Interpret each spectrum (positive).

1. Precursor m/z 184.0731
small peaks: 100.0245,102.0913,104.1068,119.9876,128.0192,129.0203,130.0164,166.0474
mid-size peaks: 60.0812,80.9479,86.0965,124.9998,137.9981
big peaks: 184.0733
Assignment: Composition C5H15NO4P+; not identified further. Class: Organic phosphoric acids and derivatives. Estimated probability 1.00. Eluted at 0.3 min.

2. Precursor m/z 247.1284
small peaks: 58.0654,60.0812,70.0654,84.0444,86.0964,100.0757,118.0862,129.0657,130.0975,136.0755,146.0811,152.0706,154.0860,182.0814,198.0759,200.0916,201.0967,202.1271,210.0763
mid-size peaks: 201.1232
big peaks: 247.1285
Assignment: Composition C10H19N2O5+; not identified further. Class: Carboxylic acids and derivatives. Estimated probability 0.98. Eluted at 0.4 min.
Possible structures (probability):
C[N+](C)(C)CC(=O)NC(CCC(=O)O)C(=O)O as [M]+ (0.30)
gamma-glutamylvaline, CC(C)C(NC(=O)CCC(N)C(=O)O)C(=O)O as [M+H]+ (0.05)
none of these (0.65)

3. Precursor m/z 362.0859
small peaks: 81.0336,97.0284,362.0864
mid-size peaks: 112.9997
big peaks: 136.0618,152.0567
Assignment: Ion formula probably C11H17N5O7P+. Class: Purine nucleotides. Estimated probability 0.57. Eluted at 0.4 min.
Possible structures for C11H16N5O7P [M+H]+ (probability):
COP(=O)(O)OC1C(CO)OC(n2cnc3c(N)ncnc32)C1O (0.30)
COP(=O)(O)OCC1OC(n2cnc3c(N)ncnc32)C(O)C1O (0.03)
none of these (0.67)

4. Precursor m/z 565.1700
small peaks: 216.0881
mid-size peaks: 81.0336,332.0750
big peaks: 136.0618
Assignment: Likely formula C20H25N10O8P ([M+H]+, ion C20H26N10O8P+). Class: Purine nucleotides. Estimated probability 0.98. Eluted at 0.5 min.
Possible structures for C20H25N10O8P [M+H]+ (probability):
dApdA, Nc1ncnc2c1ncn2C1CC(O)C(COP(=O)(O)OC2CC(n3cnc4c(N)ncnc43)OC2CO)O1 (0.26)
Nc1ncnc2c1ncn2C1CC(O)C(COP(=O)(O)OCC2OC(n3cnc4c(N)ncnc43)CC2O)O1 (0.19)
none of these (0.55)

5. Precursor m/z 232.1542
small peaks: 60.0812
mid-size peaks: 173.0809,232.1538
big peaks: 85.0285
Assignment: [M]+ of CAR 4:0, C11H22NO4; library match, given at the level the spectrum supports. Branching and the place of the chain on the backbone are not determined. Compound class: acylcarnitine. Eluted at 0.5 min.

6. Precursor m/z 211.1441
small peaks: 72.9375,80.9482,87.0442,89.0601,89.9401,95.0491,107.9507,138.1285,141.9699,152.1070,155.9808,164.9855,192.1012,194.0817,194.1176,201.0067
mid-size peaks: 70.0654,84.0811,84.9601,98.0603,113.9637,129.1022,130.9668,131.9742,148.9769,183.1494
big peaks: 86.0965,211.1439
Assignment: Composition C11H19N2O2+; not identified further. Class: Carboxylic acids and derivatives. Estimated probability 1.00. Eluted at 0.6 min.
Possible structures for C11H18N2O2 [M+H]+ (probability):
Cyclo(proline-leucine), CC(C)CC1NC(=O)C2CCCN2C1=O (0.10)
none of these (0.90)

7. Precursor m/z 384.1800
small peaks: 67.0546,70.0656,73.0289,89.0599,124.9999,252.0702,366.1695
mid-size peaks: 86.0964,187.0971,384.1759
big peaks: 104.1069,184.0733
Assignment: Composition C15H31NO8P+; not identified further. Class: Glycerophospholipids. Estimated probability 0.93. Eluted at 0.7 min.

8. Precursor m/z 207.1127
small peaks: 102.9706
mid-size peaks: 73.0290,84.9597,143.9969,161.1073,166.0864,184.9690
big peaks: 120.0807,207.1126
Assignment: Likely formula C11H14N2O2 ([M+H]+, ion C11H15N2O2+). Class: Carboxylic acids and derivatives. Estimated probability 0.92. Eluted at 1.1 min.
Possible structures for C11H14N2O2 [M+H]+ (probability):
CC(=N)NC(Cc1ccccc1)C(=O)O (in silico) (0.20)
none of these (0.80)

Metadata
Source given for the study: environmental samples
Instrument: Q Exactive
Preparation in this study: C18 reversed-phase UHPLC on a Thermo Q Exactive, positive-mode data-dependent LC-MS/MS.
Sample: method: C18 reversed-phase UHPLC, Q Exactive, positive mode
Dataset: EMP 500 Metabolomics
Keywords: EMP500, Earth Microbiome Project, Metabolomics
